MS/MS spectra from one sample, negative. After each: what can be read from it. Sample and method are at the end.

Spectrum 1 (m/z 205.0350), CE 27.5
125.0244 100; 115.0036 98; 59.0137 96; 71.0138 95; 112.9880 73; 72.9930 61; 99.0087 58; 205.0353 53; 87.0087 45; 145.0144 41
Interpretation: Ion formula C7H9O7-; adduct and structure open.
Fragment ions: 59.0137: C2H3O2-; 71.0138: C3H3O2-; 72.9930: C2HO3-; 87.0087: C3H3O3-; 99.0087: C4H3O3-; 112.9880: C4HO4-; 115.0036: C4H3O4-; 125.0244: C6H5O3-; 145.0144: C5H5O5-; 205.0353: C7H9O7- precursor

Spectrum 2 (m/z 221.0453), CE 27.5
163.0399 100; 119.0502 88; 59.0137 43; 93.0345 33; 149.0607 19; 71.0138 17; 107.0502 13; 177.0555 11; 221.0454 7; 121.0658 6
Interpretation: Ion C11H9O5-, likely [M-H]- of C11H10O5; structure open.
Fragment ions: 59.0137: C2H3O2-; 71.0138: C3H3O2-; 93.0345: C6H5O-; 107.0502: C7H7O-; 119.0502: C8H7O-; 121.0658: C8H9O-; 149.0607: C9H9O2-; 163.0399: C9H7O3-; 177.0555: C10H9O3-; 221.0454: C11H9O5- precursor

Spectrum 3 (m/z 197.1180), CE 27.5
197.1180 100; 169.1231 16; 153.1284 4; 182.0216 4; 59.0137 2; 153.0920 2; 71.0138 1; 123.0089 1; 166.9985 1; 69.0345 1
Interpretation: Ion formula C11H17O3-; adduct and structure open.
Fragment ions: 59.0137: C2H3O2-; 69.0345: C4H5O-; 71.0138: C3H3O2-; 153.0920: C9H13O2-; 153.1284: C10H17O-; 169.1231: C10H17O2-; 197.1180: C11H17O3- precursor

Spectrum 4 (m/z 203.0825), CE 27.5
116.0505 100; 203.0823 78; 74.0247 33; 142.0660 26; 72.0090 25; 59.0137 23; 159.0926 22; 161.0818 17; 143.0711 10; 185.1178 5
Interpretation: Formula C11H12N2O2, ion [M-H]-. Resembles Tryptophan (NC(Cc1c[nH]c2ccccc12)C(=O)O) but not peak for peak; possibly an isomer. Compound class: Indoles and derivatives.
Fragment ions: 72.0090: C2H2NO2-; 74.0247: C2H4NO2-; 116.0505: C8H6N-; 142.0660: C10H8N-; 159.0926: C10H11N2-; 203.0823: C11H11N2O2- precursor

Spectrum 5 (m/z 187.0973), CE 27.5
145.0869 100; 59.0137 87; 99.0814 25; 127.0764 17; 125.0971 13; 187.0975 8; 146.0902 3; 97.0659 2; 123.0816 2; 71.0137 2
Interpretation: Ion formula C9H15O4-; adduct and structure open.
Fragment ions: 59.0137: C2H3O2-; 99.0814: C6H11O-; 125.0971: C8H13O-; 127.0764: C7H11O2-; 145.0869: C7H13O3-; 187.0975: C9H15O4- precursor

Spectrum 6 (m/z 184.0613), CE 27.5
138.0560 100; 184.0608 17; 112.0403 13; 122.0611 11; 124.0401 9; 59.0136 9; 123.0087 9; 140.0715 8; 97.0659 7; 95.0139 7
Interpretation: Ion formula C8H10NO4-; adduct and structure open.
Fragment ions: 59.0136: C2H3O2-; 95.0139: C5H3O2-; 97.0659: C6H9O-; 112.0403: C5H6NO2-; 122.0611: C7H8NO-; 124.0401: C6H6NO2-; 138.0560: C7H8NO2-; 140.0715: C7H10NO2-; 184.0608: C8H10NO4- precursor

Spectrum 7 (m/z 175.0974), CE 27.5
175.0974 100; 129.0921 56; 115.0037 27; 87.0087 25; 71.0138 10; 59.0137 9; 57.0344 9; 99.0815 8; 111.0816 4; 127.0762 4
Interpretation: Ion formula C8H15O4-; adduct and structure open.
Fragment ions: 57.0344: C3H5O-; 59.0137: C2H3O2-; 71.0138: C3H3O2-; 87.0087: C3H3O3-; 99.0815: C6H11O-; 111.0816: C7H11O-; 127.0762: C7H11O2-; 129.0921: C7H13O2-; 175.0974: C8H15O4- precursor

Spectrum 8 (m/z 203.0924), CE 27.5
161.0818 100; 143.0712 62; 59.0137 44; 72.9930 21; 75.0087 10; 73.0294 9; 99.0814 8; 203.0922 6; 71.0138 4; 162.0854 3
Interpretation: Ion formula C9H15O5-; adduct and structure open.
Fragment ions: 59.0137: C2H3O2-; 71.0138: C3H3O2-; 72.9930: C2HO3-; 73.0294: C3H5O2-; 75.0087: C2H3O3-; 99.0814: C6H11O-; 143.0712: C7H11O3-; 161.0818: C7H13O4-; 203.0922: C9H15O5- precursor

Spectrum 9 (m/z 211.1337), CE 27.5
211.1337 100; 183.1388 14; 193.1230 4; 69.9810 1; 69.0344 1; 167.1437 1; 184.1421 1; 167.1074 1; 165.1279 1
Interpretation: Ion formula C12H19O3-; adduct and structure open. Class: Fatty Acyls.
Fragment ions: 69.0344: C4H5O-; 167.1074: C10H15O2-; 167.1437: C11H19O-; 183.1388: C11H19O2-; 193.1230: C12H17O2-; 211.1337: C12H19O3- precursor

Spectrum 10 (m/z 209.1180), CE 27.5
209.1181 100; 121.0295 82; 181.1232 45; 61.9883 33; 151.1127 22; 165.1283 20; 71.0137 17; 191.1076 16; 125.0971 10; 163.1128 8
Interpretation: Ion formula C12H17O3-; adduct and structure open.
Fragment ions: 71.0137: C3H3O2-; 121.0295: C7H5O2-; 125.0971: C8H13O-; 151.1127: C10H15O-; 163.1128: C11H15O-; 165.1283: C11H17O-; 181.1232: C11H17O2-; 191.1076: C12H15O2-; 209.1181: C12H17O3- precursor

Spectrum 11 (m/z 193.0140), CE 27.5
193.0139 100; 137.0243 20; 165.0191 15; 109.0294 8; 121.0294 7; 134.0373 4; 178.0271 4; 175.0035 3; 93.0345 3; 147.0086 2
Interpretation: Ion formula C9H5O5-; adduct and structure open.
Fragment ions: 93.0345: C6H5O-; 109.0294: C6H5O2-; 121.0294: C7H5O2-; 137.0243: C7H5O3-; 165.0191: C8H5O4-; 193.0139: C9H5O5- precursor

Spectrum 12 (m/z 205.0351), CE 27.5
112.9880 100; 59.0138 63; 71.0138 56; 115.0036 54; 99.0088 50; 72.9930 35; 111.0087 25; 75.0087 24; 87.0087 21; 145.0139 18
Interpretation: Ion formula C7H9O7-; adduct and structure open.
Fragment ions: 59.0138: C2H3O2-; 71.0138: C3H3O2-; 72.9930: C2HO3-; 75.0087: C2H3O3-; 87.0087: C3H3O3-; 99.0088: C4H3O3-; 111.0087: C5H3O3-; 112.9880: C4HO4-; 115.0036: C4H3O4-; 145.0139: C5H5O5-

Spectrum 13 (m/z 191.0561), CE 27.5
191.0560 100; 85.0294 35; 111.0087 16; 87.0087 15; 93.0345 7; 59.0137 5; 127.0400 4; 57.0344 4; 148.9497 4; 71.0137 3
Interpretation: Level 3: C7H12O6 | [M-H]- | Quinic acid or isomer | O=C(O)C1(O)CC(O)C(O)C(O)C1. (Organic oxygen compounds > Organooxygen compounds).
Fragment ions: 57.0344: C3H5O-; 59.0137: C2H3O2-; 71.0137: C3H3O2-; 85.0294: C4H5O2-; 87.0087: C3H3O3-; 93.0345: C6H5O-; 127.0400: C6H7O3-; 191.0560: C7H11O6- precursor

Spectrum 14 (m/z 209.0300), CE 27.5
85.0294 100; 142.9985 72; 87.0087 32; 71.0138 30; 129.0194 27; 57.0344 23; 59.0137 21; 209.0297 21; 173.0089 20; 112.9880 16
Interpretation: Ion C6H9O8-, likely [M-H]- of C6H10O8; structure open.
Fragment ions: 57.0344: C3H5O-; 59.0137: C2H3O2-; 71.0138: C3H3O2-; 85.0294: C4H5O2-; 87.0087: C3H3O3-; 112.9880: C4HO4-; 129.0194: C5H5O4-; 142.9985: C5H3O5-; 173.0089: C6H5O6-; 209.0297: C6H9O8- precursor
Candidates for C6H10O8 [M-H]-, with the chance of each: Mucic acid, O=C(O)C(O)C(O)C(O)C(O)C(=O)O: 0.13; 3-(hydroperoxymethyl)-2,3-dihydroxypentanedioic acid, O=C(O)CC(O)(COO)C(O)C(=O)O: 0.04; not listed: 0.83

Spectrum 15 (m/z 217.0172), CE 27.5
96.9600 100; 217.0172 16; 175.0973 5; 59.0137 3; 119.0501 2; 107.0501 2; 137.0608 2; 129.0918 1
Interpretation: Ion C8H9O5S-, likely [M-H]- of C8H10O5S; structure open.
Fragment ions: 96.9600: HO4S-; 217.0172: C8H9O5S- precursor

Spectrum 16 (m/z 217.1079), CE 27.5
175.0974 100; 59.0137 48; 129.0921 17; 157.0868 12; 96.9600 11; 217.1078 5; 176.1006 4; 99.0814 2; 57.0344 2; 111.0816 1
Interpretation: Ion formula C10H17O5-; adduct and structure open.
Fragment ions: 59.0137: C2H3O2-; 129.0921: C7H13O2-; 157.0868: C8H13O3-; 175.0974: C8H15O4-; 217.1078: C10H17O5- precursor

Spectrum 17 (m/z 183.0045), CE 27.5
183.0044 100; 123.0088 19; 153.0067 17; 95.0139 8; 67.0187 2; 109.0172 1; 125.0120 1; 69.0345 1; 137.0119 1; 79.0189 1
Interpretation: [M-H]-, C6H4N2O5, O=[N+]([O-])c1ccc(O)c([N+](=O)[O-])c1, 2,4-Dinitrophenol [level 2] Stereochemistry is not determined. Class: Phenols.
Fragment ions: 67.0187: C4H3O-; 79.0189: C5H3O-; 95.0139: C5H3O2-; 183.0044: C6H3N2O5- precursor

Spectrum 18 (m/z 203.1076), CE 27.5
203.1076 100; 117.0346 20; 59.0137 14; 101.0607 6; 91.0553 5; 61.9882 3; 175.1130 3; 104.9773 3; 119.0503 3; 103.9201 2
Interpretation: Ion formula C13H15O2-; adduct and structure open. Class: Benzene and substituted derivatives.
Fragment ions: 59.0137: C2H3O2-; 91.0553: C7H7-; 101.0607: C5H9O2-; 117.0346: C8H5O-; 119.0503: C8H7O-; 175.1130: C12H15O-; 203.1076: C13H15O2- precursor

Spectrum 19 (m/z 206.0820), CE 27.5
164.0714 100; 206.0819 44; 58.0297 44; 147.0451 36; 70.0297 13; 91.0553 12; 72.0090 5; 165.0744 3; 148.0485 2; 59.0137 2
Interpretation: Putatively N-acetylphenylalanine (C11H13NO3, [M-H]-): CC(=O)NC(Cc1ccccc1)C(=O)O.
Fragment ions: 58.0297: C2H4NO-; 70.0297: C3H4NO-; 72.0090: C2H2NO2-; 91.0553: C7H7- from *Cc1ccccc1; 147.0451: C9H7O2- from *C(Cc1ccccc1)C(=O)O; 164.0714: C9H10NO2-; 206.0819: C11H12NO3- precursor

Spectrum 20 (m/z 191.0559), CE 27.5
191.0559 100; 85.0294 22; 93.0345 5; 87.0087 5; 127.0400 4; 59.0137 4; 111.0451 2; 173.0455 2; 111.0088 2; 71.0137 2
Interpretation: Neutral formula C7H12O6 ([M-H]-); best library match Quinic acid, SMILES O=C(O)C1(O)CC(O)C(O)C(O)C1.
Fragment ions: 59.0137: C2H3O2- acetate or sugar cross-ring ion; 71.0137: C3H3O2-; 85.0294: C4H5O2-; 87.0087: C3H3O3-; 93.0345: C6H5O-; 111.0451: C6H7O2-; 127.0400: C6H7O3-; 173.0455: C7H9O5-; 191.0559: C7H11O6- precursor

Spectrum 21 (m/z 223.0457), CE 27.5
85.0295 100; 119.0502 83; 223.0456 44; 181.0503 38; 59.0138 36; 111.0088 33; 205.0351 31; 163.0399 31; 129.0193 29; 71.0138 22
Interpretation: Ion C7H11O8-, likely [M-H]- of C7H12O8; structure open. Class: Organooxygen compounds.
Fragment ions: 59.0138: C2H3O2-; 71.0138: C3H3O2-; 85.0295: C4H5O2-; 111.0088: C5H3O3-; 129.0193: C5H5O4-; 205.0351: C7H9O7-; 223.0456: C7H11O8- precursor
Candidates for C7H12O8 [M-H]-, with the chance of each: 2,3,5-trihydroxy-4-methoxyhexanedioic acid, COC(C(O)C(=O)O)C(O)C(O)C(=O)O: 0.12; 2,3,4-trihydroxy-5-methoxyhexanedioic acid, COC(C(=O)O)C(O)C(O)C(O)C(=O)O (in silico): 0.03; not listed: 0.85

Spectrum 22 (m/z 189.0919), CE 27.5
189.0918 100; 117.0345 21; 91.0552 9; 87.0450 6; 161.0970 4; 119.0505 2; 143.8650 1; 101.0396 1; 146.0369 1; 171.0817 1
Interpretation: Ion C12H13O2-, likely [M-H]- of C12H14O2; structure open. Class: Benzene and substituted derivatives.
Fragment ions: 87.0450: C4H7O2-; 91.0552: C7H7-; 101.0396: C8H5-; 117.0345: C8H5O-; 119.0505: C8H7O-; 161.0970: C11H13O-; 189.0918: C12H13O2- precursor
Candidates for C12H14O2 [M-H]-, with the chance of each: CC(C)C(=O)C(O)=Cc1ccccc1 (in silico): 0.12; CCCC(=O)C(O)=Cc1ccccc1 (in silico): 0.03; not listed: 0.85

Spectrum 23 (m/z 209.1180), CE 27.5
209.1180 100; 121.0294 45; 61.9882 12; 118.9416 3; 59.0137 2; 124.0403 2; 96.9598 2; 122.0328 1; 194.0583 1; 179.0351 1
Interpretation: Ion formula C12H17O3-; adduct and structure open.
Fragment ions: 59.0137: C2H3O2-; 121.0294: C7H5O2-; 209.1180: C12H17O3- precursor

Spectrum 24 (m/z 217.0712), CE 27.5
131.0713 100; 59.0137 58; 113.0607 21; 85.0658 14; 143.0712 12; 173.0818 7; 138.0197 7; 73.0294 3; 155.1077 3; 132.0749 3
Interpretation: Ion C9H13O6-, likely [M-H]- of C9H14O6; structure open.
Fragment ions: 59.0137: C2H3O2-; 85.0658: C5H9O-; 113.0607: C6H9O2-; 131.0713: C6H11O3-; 143.0712: C7H11O3-; 173.0818: C8H13O4-
Candidates for C9H14O6 [M-H]-, with the chance of each: O=C(O)CCCCCOC(=O)CC(=O)O (in silico): 0.11; 2-(4-acetyloxybutyl)propanedioic acid, CC(=O)OCCCCC(C(=O)O)C(=O)O: 0.05; not listed: 0.84

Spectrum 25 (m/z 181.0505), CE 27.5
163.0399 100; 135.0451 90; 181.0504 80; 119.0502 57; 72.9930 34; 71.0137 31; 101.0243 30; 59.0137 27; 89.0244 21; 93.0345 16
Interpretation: C9H10O4, [M-H]-: Hydroxyphenyllactic acid or an isomer (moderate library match). O=C(O)C(O)Cc1ccc(O)cc1 The isomer 4-Hydroxyphenyllactic acid (CC(O)(C(=O)O)c1ccc(O)cc1) fits about as well.
Fragment ions: 72.9930: C2HO3-; 93.0345: C6H5O-; 119.0502: C8H7O-; 135.0451: C8H7O2-; 163.0399: C9H7O3-; 181.0504: C9H9O4- precursor

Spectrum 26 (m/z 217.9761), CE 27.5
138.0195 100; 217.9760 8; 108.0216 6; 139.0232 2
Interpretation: Ion C6H4NO6S-, likely [M-H]- of C6H5NO6S; structure open.
Fragment ions: 138.0195: C6H4NO3-; 217.9760: C6H4NO6S- precursor
Candidates for C6H5NO6S [M-H]-, with the chance of each: 4-Nitrophenyl sulfate, O=[N+]([O-])c1ccc(OS(=O)(=O)O)cc1: 0.22; not listed: 0.78

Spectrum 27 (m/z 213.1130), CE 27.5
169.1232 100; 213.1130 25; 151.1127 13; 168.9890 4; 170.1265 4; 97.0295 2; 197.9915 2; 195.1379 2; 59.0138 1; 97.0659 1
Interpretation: Ion C11H17O4-, likely [M-H]- of C11H18O4; structure open.
Fragment ions: 151.1127: C10H15O-; 169.1232: C10H17O2-; 213.1130: C11H17O4- precursor

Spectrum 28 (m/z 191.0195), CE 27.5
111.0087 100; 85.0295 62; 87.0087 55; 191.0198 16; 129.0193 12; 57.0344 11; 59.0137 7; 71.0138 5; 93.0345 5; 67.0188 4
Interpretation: C6H8O7, seen as [M-H]-. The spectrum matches Citric acid, C(=O)(O)CC(O)(CC(=O)O)C(=O)O (MSI level 2). No standard was run, so an isomer is possible.
Fragment ions: 57.0344: C3H5O-; 59.0137: C2H3O2- acetate or sugar cross-ring ion; 67.0188: C4H3O-; 85.0295: C4H5O2-; 87.0087: C3H3O3-; 111.0087: C5H3O3-; 129.0193: C5H5O4-; 191.0198: C6H7O7- precursor

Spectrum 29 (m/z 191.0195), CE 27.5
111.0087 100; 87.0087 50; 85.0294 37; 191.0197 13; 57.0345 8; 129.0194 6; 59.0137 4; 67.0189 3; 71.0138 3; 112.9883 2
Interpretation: C6H8O7, seen as [M-H]-. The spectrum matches Citric acid, O=C(O)CC(O)(CC(=O)O)C(=O)O (MSI level 2). Compound class: Carboxylic acids and derivatives.
Fragment ions: 57.0345: C3H5O-; 85.0294: C4H5O2-; 87.0087: C3H3O3-; 111.0087: C5H3O3-; 129.0194: C5H5O4-; 191.0197: C6H7O7- precursor

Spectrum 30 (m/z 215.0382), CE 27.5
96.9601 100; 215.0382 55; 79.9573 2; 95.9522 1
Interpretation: Ion C9H11O4S-, likely [M-H]- of C9H12O4S; structure open.
Fragment ions: 96.9601: HO4S-; 215.0382: C9H11O4S- precursor
Candidates for C9H12O4S [M-H]-, with the chance of each: 1-(2-methylphenyl)ethyl hydrogen sulfate, Cc1ccccc1C(C)OS(=O)(=O)O: 0.09; Cc1cccc(COS(=O)(=O)O)c1C (in silico): 0.07; not listed: 0.84

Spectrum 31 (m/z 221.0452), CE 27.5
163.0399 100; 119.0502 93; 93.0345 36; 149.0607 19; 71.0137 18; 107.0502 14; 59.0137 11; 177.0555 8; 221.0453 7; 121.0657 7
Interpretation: Ion C11H9O5-, likely [M-H]- of C11H10O5; structure open.
Fragment ions: 59.0137: C2H3O2-; 71.0137: C3H3O2-; 93.0345: C6H5O-; 107.0502: C7H7O-; 119.0502: C8H7O-; 121.0657: C8H9O-; 149.0607: C9H9O2-; 163.0399: C9H7O3-; 177.0555: C10H9O3-; 221.0453: C11H9O5- precursor

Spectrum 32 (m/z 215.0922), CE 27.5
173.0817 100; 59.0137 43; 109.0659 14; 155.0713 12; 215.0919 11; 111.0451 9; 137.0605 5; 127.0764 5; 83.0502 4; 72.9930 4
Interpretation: Ion formula C10H15O5-; adduct and structure open.
Fragment ions: 59.0137: C2H3O2-; 72.9930: C2HO3-; 83.0502: C5H7O-; 109.0659: C7H9O-; 111.0451: C6H7O2-; 127.0764: C7H11O2-; 137.0605: C8H9O2-; 155.0713: C8H11O3-; 173.0817: C8H13O4-; 215.0919: C10H15O5- precursor

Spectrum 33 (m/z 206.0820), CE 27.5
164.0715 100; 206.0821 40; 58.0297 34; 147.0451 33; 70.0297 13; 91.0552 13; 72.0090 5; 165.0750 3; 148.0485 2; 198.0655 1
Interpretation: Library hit: N-acetylphenylalanine; C11H13NO3; [M-H]-; CC(=O)NC(Cc1ccccc1)C(=O)O. Isomers are not excluded.
Fragment ions: 58.0297: C2H4NO-; 70.0297: C3H4NO-; 72.0090: C2H2NO2-; 91.0552: C7H7- from *Cc1ccccc1; 147.0451: C9H7O2- from *C(Cc1ccccc1)C(=O)O; 164.0715: C9H10NO2-; 206.0821: C11H12NO3- precursor

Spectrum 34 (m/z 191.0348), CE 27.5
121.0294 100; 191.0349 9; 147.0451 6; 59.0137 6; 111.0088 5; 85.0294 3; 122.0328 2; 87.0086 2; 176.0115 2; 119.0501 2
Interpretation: Ion C10H7O4-, likely [M-H]- of C10H8O4; structure open.
Fragment ions: 59.0137: C2H3O2-; 111.0088: C5H3O3-; 121.0294: C7H5O2-; 147.0451: C9H7O2-; 191.0349: C10H7O4- precursor

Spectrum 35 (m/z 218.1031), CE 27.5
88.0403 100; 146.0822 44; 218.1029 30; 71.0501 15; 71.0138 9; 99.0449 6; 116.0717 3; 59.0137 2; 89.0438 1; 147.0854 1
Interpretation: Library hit: pantothenic acid; C9H17NO5; [M-H]-; CC(C)(CO)C(O)C(=O)NCCC(=O)O. Regioisomers cannot be ruled out by MS2.
Fragment ions: 59.0137: C2H3O2- acetate or sugar cross-ring ion; 71.0138: C3H3O2-; 71.0501: C4H7O- from *C(C)(C)CO; 88.0403: C3H6NO2-; 99.0449: C5H7O2-; 116.0717: C5H10NO2-; 146.0822: C6H12NO3- from *NC(=O)C(O)C(C)(C)CO; 218.1029: C9H16NO5- precursor

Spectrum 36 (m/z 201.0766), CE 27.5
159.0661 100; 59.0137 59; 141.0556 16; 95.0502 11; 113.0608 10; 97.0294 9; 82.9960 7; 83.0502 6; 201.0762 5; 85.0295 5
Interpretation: Ion formula C9H13O5-; adduct and structure open.
Fragment ions: 59.0137: C2H3O2-; 83.0502: C5H7O-; 85.0295: C4H5O2-; 95.0502: C6H7O-; 97.0294: C5H5O2-; 113.0608: C6H9O2-; 141.0556: C7H9O3-; 159.0661: C7H11O4-; 201.0762: C9H13O5- precursor

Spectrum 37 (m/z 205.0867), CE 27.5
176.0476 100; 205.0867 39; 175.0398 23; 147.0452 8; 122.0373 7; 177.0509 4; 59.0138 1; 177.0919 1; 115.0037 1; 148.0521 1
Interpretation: Ion C12H13O3-, likely [M-H]- of C12H14O3; structure open.
Fragment ions: 147.0452: C9H7O2-; 175.0398: C10H7O3-; 176.0476: C10H8O3-•; 205.0867: C12H13O3- precursor

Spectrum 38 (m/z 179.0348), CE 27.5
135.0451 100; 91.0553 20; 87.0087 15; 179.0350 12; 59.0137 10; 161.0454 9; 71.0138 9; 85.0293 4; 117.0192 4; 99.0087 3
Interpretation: Ion formula C9H7O4-; adduct and structure open. Class: Cinnamic acids and derivatives.
Fragment ions: 59.0137: C2H3O2-; 71.0138: C3H3O2-; 87.0087: C3H3O3-; 91.0553: C7H7-; 135.0451: C8H7O2-; 179.0350: C9H7O4- precursor

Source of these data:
Organism listed for the study: Salix chienii
Instrument: Q Exactive
Dataset: Reference metabolome of Salix chienii, several tissues, redundant spectra removed
